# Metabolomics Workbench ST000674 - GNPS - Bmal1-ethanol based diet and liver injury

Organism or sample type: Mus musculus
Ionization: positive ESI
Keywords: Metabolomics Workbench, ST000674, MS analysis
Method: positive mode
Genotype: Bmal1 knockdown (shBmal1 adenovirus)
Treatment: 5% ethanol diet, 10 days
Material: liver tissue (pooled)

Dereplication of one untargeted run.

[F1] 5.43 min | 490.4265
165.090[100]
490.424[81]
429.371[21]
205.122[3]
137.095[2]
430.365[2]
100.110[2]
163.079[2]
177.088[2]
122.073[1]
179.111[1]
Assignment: The ion is C31H56NO3+. Likely class: Prenol lipids.
Assigned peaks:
  490.424: precursor
  429.371: C29H49O2+ (loss of C2H7NO)
  165.090: C10H13O2+

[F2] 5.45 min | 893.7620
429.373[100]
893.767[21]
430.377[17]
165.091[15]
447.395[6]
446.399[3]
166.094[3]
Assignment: The ion is C58H101O6+.
Assigned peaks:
  893.767: precursor
  429.373: C29H49O2+
  165.091: C10H13O2+

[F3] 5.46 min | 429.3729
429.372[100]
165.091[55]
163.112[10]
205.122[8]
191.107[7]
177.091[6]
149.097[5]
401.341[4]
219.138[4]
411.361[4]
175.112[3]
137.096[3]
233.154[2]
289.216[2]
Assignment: The ion is C29H49O2+.
Assigned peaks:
  429.372: precursor
  411.361: C29H47O+ (loss of H2O)
  401.341: C27H45O2+ (loss of C2H4)
  233.154: C15H21O2+
  219.138: C14H19O2+
  205.122: C13H17O2+
  191.107: C12H15O2+
  177.091: C11H13O2+
  175.112: C12H15O+
  165.091: C10H13O2+
  163.112: C11H15O+
  149.097: C10H13O+
  137.096: C9H13O+

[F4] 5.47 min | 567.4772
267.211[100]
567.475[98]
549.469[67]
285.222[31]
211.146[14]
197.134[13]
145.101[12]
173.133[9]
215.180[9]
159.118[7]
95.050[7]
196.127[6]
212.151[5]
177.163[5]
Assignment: Formula only (level 4): C38H62O3, [M+H]+.
Assigned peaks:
  567.475: precursor
  549.469: C38H61O2+ (loss of H2O)
  285.222: C20H29O+
  267.211: C20H27+
  215.180: C16H23+
  197.134: C15H17+
  173.133: C13H17+
  159.118: C12H15+
  145.101: C11H13+
  95.050: C6H7O+

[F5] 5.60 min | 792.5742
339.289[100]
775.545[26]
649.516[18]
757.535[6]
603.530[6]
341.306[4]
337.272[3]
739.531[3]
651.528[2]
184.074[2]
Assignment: C42H83NO10P+; most likely C42H79O10P as [M+NH4]+. No structure assigned. Likely class: Glycerophospholipids.
Assigned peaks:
  775.545: C42H80O10P+ (loss of NH3)
  757.535: C42H78O9P+ (loss of H2O + NH3)
  649.516: C36H74O7P+
  339.289: C21H39O3+

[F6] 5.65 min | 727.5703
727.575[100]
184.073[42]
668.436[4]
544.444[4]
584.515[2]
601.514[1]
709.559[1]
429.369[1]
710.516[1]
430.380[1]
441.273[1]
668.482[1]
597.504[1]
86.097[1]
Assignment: [M+H]+ of SM 36:3;O2, C41H79N2O6P (rule-based lipid annotation).
Assigned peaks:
  727.575: precursor
  584.515: C35H71NO3P+
  184.073: C5H15NO4P+

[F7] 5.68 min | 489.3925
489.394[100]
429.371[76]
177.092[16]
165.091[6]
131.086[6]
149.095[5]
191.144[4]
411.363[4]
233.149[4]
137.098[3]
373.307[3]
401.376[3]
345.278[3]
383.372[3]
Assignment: The ion is C31H53O4+.
Assigned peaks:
  489.394: precursor
  429.371: C29H49O2+ (loss of C2H4O2)
  411.363: C29H47O+ (loss of C2H6O3)
  401.376: C28H49O+ (loss of C3H4O3)
  191.144: C13H19O+
  165.091: C10H13O2+
  131.086: C10H11+

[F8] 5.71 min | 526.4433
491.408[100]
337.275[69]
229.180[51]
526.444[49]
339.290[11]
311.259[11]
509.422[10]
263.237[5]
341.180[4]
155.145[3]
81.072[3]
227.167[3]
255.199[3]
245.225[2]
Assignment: Head-group and chain ions give diacylglycerol: DG 10:0_18:2, C31H56O5, [M+NH4]+. Chain lengths come from the fragments; sn-positions and double-bond positions are open.
Assigned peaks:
  526.444: precursor
  509.422: C31H57O5+ (loss of NH3)
  491.408: C31H55O4+ (loss of H2O + NH3)
  339.290: C21H39O3+
  337.275: C21H37O3+
  311.259: C19H35O3+
  263.237: C18H31O+
  229.180: C13H25O3+
